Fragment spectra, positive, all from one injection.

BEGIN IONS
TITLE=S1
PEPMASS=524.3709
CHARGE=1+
86.0966 102 C5H12N+
104.1071 232 C5H14NO+
124.9996 96 C2H6O4P+
166.0622 23
184.0728 999 C5H15NO4P+
185.0765 55
353.3057 43 C22H41O3+
469.1172 48
524.3705 404 C26H55NO7P+ (precursor)
END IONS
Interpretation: Lipid: LPC 18:0 (C26H54NO7P, [M+H]+). The spectrum gives chain length, not branching or attachment site. Retention time: 11.7 min.

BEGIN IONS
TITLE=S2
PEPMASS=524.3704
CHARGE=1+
86.0963 79 C5H12N+
104.1069 285 C5H14NO+
124.9992 119 C2H6O4P+
184.0728 999 C5H15NO4P+
185.0761 66
353.3049 88 C22H41O3+
469.1167 71
524.3710 591 C26H55NO7P+ (precursor)
END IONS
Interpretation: [M+H]+ of LPC 18:0, C26H54NO7P (rule-based lipid annotation). Retention time: 11.7 min.

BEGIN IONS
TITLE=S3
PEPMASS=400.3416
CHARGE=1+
85.0285 617 C4H5O2+
86.0320 33
144.1017 44 C7H14NO2+
341.2689 35 C20H37O4+ (loss of C3H9N)
400.3418 999 C23H46NO4+ (precursor)
END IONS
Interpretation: Lipid: CAR 16:0 (C23H45NO4, [M+H]+). The spectrum gives chain length, not branching or attachment site. Retention time: 11.9 min.

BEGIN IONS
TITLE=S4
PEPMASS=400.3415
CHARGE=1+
85.0285 637 C4H5O2+
86.0319 30
144.1015 48 C7H14NO2+
341.2684 35 C20H37O4+ (loss of C3H9N)
400.3416 999 C23H46NO4+ (precursor)
END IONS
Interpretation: Lipid: CAR 16:0 (C23H45NO4, [M+H]+). The spectrum gives chain length, not branching or attachment site. Retention time: 11.9 min.

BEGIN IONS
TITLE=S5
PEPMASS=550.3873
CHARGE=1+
86.0966 60 C5H12N+
104.1070 54 C5H14NO+
124.9996 81 C2H6O4P+
184.0730 999 C5H15NO4P+
185.0760 51
550.3869 109 C28H57NO7P+ (precursor)
END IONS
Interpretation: Lipid: LPC 20:1 (C28H56NO7P, [M+H]+). Retention time: 12.0 min.

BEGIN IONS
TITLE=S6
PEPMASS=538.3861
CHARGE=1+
71.0858 29
86.0965 57 C5H12N+
95.0861 32
97.1012 21
104.1068 35
123.1168 27
124.9995 52 C2H6O4P+
184.0730 999 C5H15NO4P+
185.0760 42
369.3361 711 C23H45O3+
370.3397 39
538.3867 276 C27H57NO7P+ (precursor)
END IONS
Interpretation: [M+H]+ of LPC 19:0, C27H56NO7P (rule-based lipid annotation). The spectrum gives chain length, not branching or attachment site. Retention time: 12.1 min.

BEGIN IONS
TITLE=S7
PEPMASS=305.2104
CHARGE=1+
91.0542 54 C7H7+
93.0701 73 C7H9+
95.0853 59 C7H11+
97.0653 80 C6H9O+
109.0651 182 C7H9O+
121.0645 219 C8H9O+
135.0802 69 C9H11O+
163.1119 131 C11H15O+
287.2015 67
305.2108 999 C19H29O3+ (precursor)
END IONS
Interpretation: Composition C19H29O3+; not identified further. Estimated probability 1.00. Retention time: 12.1 min.

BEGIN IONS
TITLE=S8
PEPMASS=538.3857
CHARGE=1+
86.0967 55 C5H12N+
104.1071 21
125.0000 68 C2H6O4P+
184.0730 999 C5H15NO4P+
185.0760 50
369.3361 344 C23H45O3+
370.3402 22
538.3868 293 C27H57NO7P+ (precursor)
END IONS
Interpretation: lysophosphatidylcholine; LPC 19:0; C27H56NO7P; [M+H]+. Branching and the place of the chain on the backbone are not determined. Retention time: 12.1 min.

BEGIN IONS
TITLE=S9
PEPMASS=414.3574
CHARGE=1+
85.0285 686 C4H5O2+
86.0313 39
144.1010 39 C7H14NO2+
355.2849 36 C21H39O4+ (loss of C3H9N)
414.3578 999 C24H48NO4+ (precursor)
END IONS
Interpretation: Composition C24H48NO4+; not identified further. Class: Fatty Acyls. Estimated probability 1.00. Retention time: 12.2 min.

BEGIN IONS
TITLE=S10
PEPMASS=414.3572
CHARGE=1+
85.0285 717 C4H5O2+
86.0319 36
144.1012 43 C7H14NO2+
355.2845 22
414.3575 999 C24H48NO4+ (precursor)
END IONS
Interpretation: Composition C24H48NO4+; not identified further. Class: Fatty Acyls. Estimated probability 1.00. Retention time: 12.2 min.

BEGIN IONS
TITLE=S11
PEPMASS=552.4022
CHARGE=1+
86.0965 53 C5H12N+
104.1070 106 C5H14NO+
124.9996 77 C2H6O4P+
184.0730 999 C5H15NO4P+
185.0764 65
550.3859 193
552.4017 194 C28H59NO7P+ (precursor)
END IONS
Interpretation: LPC 20:0, C28H58NO7P, [M+H]+; lysophosphatidylcholine by its class-specific fragments. The spectrum gives chain length, not branching or attachment site. Retention time: 12.2 min.

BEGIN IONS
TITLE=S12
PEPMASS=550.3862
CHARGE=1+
86.0967 77 C5H12N+
104.1071 192 C5H14NO+
124.9997 96 C2H6O4P+
184.0729 999 C5H15NO4P+
185.0756 59
550.3871 385 C28H57NO7P+ (precursor)
END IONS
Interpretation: lysophosphatidylcholine; LPC 20:1; C28H56NO7P; [M+H]+. Retention time: 12.3 min.

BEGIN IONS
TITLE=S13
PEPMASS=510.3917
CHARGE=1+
86.0969 151 C5H12N+
104.1069 819 C5H14NO+
124.9997 190 C2H6O4P+
166.0626 51 C5H13NO3P+
184.0727 354 C5H15NO4P+
367.3198 42
510.3913 999 C26H57NO6P+ (precursor)
END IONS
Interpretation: C26H56NO6P, seen as [M+H]+: LPC O-18:0. The spectrum gives chain length, not branching or attachment site. Compound class: ether lysophosphatidylcholine. Retention time: 12.3 min.

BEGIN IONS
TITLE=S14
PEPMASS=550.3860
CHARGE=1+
86.0967 82 C5H12N+
104.1069 247 C5H14NO+
124.9992 78 C2H6O4P+
184.0731 999 C5H15NO4P+
185.0766 45
550.3861 415 C28H57NO7P+ (precursor)
END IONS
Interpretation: [M+H]+ of LPC 20:1, C28H56NO7P (rule-based lipid annotation). Retention time: 12.3 min.

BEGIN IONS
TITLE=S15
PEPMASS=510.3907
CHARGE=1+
86.0966 179 C5H12N+
98.9842 21 H4O4P+
104.1072 999 C5H14NO+
105.1107 60
124.9997 233 C2H6O4P+
166.0622 68 C5H13NO3P+
184.0732 497 C5H15NO4P+
185.0764 25
510.3917 951 C26H57NO6P+ (precursor)
END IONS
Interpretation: Lipid LPC O-18:0 (C26H56NO6P, [M+H]+), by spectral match. Branching and the place of the chain on the backbone are not determined. Class: ether lysophosphatidylcholine. Retention time: 12.3 min.

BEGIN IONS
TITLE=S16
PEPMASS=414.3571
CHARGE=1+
85.0287 623 C4H5O2+
86.0323 30
95.0861 14
144.1019 52 C7H14NO2+
355.2848 32 C21H39O4+ (loss of C3H9N)
414.3579 999 C24H48NO4+ (precursor)
END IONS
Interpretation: [M+H]+ of CAR 17:0, C24H47NO4 (rule-based lipid annotation). Retention time: 12.4 min.

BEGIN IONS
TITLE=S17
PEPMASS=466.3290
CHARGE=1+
155.0101 58 C3H8O5P+
294.3152 444 C20H40N+
295.3191 106
312.3256 136 C20H42NO+
423.2869 43 C21H44O6P+ (loss of C2H5N)
448.3191 68 C23H47NO5P+ (loss of H2O)
466.3299 999 C23H49NO6P+ (precursor)
END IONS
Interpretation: Ion C23H49NO6P+, likely [M+H]+ of C23H48NO6P; structure open. Class: Glycerophospholipids. Estimated probability 0.96. Retention time: 12.4 min.

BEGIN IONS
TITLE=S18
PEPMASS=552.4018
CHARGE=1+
86.0967 96 C5H12N+
104.1072 400 C5H14NO+
124.9993 98 C2H6O4P+
184.0730 999 C5H15NO4P+
185.0756 52
550.3860 233
552.4016 496 C28H59NO7P+ (precursor)
END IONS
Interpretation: lysophosphatidylcholine; LPC 20:0; C28H58NO7P; [M+H]+. Branching and the place of the chain on the backbone are not determined. Retention time: 12.5 min.

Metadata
Sample origin: Pseudoceratina (sponge)
Material: frozen sponge tissue
Method: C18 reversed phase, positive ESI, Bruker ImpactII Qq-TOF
Extract: dichloromethane-methanol (1:1)
Project: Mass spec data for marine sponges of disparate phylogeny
